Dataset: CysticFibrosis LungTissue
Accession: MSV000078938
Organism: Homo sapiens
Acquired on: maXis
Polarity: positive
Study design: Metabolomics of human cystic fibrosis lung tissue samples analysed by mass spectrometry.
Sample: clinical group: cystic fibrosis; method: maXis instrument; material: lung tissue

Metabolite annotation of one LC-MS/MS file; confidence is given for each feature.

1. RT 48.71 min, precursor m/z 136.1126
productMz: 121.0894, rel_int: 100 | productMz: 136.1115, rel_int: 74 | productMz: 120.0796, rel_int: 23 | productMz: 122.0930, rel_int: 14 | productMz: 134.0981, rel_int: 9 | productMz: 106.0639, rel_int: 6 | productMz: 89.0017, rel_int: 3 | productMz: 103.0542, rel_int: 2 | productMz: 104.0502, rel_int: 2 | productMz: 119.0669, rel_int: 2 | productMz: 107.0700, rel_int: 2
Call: Composition C9H14N+; not identified further.

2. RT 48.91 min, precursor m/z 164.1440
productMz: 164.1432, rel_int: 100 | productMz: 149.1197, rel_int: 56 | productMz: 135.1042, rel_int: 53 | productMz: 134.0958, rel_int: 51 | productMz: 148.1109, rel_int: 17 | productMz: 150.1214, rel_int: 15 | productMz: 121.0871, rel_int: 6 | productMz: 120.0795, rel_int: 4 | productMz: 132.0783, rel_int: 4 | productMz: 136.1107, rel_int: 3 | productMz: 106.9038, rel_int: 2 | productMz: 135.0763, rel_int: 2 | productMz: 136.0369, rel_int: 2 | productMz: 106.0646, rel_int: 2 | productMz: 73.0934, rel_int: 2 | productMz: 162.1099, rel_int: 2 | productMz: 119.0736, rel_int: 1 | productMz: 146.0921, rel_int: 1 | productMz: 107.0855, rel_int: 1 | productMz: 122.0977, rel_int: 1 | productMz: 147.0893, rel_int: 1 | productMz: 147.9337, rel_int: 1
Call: C11H18N+; most likely C11H17N as [M+H]+. No structure assigned.

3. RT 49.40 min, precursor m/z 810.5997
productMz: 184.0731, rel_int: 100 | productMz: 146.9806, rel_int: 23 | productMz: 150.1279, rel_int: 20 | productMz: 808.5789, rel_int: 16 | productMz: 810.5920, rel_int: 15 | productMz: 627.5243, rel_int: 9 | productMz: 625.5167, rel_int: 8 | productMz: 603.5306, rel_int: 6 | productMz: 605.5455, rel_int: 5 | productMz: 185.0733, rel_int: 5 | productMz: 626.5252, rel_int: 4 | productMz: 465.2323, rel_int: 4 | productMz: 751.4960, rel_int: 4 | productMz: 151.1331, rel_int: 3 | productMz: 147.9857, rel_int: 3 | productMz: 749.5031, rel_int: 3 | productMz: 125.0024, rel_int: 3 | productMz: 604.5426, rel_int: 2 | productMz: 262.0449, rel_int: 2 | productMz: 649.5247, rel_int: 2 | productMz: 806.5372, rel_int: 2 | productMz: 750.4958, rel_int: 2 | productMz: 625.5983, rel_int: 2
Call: C46H85NO8P+; most likely C46H84NO8P as [M+H]+. No structure assigned.

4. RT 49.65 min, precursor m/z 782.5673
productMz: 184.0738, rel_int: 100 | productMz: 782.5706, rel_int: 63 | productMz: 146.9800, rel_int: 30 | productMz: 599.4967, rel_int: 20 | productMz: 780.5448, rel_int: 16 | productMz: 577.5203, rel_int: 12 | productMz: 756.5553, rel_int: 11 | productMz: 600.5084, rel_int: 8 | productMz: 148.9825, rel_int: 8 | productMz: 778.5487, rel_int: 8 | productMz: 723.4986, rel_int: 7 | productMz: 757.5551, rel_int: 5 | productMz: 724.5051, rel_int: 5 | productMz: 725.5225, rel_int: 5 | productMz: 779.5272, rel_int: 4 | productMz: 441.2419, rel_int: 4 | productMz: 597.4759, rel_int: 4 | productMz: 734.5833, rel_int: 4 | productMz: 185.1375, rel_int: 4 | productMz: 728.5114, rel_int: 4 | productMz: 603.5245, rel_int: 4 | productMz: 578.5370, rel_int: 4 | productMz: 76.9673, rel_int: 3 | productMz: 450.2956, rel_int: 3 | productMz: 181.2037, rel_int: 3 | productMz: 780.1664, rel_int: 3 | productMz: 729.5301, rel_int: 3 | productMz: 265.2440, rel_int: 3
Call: Composition C42H82NNaO8P+; not identified further.

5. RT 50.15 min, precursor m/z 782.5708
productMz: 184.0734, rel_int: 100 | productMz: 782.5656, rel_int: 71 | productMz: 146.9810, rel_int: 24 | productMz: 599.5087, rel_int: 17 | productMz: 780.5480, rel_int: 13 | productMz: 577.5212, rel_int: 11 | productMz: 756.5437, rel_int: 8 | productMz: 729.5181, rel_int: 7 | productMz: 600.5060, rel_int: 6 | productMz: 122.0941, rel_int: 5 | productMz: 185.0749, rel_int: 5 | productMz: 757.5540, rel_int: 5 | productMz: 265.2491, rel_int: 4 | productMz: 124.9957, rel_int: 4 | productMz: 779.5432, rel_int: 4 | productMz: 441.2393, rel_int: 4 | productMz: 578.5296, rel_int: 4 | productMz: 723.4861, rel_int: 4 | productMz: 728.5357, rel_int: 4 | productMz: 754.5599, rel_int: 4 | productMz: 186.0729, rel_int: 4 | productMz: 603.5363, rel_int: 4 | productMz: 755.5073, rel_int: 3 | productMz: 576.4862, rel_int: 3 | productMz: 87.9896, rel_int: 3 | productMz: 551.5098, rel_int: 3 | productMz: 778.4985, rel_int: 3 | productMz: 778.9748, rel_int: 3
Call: Composition C42H82NNaO8P+; not identified further.

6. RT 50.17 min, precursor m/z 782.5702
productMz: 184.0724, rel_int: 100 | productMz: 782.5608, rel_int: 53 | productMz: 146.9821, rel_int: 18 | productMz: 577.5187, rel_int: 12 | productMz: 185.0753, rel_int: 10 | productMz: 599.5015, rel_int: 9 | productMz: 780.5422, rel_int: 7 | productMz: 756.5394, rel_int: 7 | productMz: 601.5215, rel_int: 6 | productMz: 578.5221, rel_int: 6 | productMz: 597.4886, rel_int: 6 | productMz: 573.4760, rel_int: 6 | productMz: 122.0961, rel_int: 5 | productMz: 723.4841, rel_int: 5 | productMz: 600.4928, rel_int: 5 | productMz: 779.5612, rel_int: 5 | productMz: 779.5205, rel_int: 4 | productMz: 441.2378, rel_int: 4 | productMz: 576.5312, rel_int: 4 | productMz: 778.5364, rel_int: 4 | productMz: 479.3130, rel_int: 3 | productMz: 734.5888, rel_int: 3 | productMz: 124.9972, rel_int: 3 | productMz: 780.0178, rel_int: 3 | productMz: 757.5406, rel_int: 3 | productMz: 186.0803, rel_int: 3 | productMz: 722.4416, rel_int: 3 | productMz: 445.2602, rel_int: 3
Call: Composition C42H82NNaO8P+; not identified further.

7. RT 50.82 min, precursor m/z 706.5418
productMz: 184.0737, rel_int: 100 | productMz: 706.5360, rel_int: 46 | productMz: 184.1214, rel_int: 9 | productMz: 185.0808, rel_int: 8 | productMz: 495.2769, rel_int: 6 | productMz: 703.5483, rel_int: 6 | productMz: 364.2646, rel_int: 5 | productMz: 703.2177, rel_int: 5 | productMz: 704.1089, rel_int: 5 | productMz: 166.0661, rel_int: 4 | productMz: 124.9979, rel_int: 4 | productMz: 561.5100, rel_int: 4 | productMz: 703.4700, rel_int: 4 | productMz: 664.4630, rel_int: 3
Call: C38H77NO8P+; most likely C38H76NO8P as [M+H]+. No structure assigned.

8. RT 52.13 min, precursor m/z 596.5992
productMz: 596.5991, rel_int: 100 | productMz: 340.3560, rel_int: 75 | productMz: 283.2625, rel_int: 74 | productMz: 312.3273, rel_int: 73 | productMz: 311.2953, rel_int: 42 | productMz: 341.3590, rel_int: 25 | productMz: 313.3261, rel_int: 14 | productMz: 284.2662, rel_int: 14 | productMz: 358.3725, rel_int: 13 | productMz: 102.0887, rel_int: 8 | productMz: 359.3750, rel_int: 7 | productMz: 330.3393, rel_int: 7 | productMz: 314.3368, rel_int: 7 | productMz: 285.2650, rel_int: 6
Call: Composition C38H78NO3+; not identified further. Likely class: Fatty Acyls.

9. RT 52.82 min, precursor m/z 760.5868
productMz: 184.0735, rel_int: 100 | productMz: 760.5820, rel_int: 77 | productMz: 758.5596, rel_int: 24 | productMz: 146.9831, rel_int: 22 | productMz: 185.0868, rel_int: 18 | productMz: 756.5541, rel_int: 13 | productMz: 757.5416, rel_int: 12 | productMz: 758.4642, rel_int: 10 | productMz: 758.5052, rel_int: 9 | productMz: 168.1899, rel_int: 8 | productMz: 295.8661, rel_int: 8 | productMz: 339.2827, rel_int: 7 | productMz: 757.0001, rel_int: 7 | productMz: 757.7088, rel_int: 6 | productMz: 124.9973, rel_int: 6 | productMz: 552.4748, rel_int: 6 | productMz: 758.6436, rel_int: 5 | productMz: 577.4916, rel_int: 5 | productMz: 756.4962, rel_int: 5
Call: [M+H]+ of PC 34:1, C42H82NO8P.

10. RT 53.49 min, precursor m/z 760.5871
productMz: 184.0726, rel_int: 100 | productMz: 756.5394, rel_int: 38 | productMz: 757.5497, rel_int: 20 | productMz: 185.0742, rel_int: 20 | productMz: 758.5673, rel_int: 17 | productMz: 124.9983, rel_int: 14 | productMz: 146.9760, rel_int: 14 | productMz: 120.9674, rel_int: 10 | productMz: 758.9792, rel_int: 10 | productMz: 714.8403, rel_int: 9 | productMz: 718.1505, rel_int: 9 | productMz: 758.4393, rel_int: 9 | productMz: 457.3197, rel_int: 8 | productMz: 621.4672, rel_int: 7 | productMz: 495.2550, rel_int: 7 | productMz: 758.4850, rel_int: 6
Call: [M+H]+ of PC 34:1, C42H82NO8P.

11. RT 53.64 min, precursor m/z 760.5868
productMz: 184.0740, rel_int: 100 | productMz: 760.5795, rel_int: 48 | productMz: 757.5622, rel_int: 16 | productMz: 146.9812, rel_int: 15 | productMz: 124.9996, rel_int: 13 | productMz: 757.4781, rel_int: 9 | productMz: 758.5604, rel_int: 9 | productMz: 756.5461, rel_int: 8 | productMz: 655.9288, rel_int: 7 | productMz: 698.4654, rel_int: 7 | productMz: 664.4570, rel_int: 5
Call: [M+H]+ of PC 34:1, C42H82NO8P.

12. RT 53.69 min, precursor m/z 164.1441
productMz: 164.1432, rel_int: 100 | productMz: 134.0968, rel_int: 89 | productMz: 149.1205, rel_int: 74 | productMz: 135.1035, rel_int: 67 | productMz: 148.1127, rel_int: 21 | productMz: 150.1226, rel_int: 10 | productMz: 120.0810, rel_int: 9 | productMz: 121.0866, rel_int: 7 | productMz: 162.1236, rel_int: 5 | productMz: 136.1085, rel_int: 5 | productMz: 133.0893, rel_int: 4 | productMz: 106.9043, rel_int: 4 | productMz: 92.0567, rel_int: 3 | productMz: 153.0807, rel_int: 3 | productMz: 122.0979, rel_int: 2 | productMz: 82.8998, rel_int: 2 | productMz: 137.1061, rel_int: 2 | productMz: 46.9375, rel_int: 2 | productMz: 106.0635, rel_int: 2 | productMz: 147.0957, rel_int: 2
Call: C11H18N+; most likely C11H17N as [M+H]+. No structure assigned.
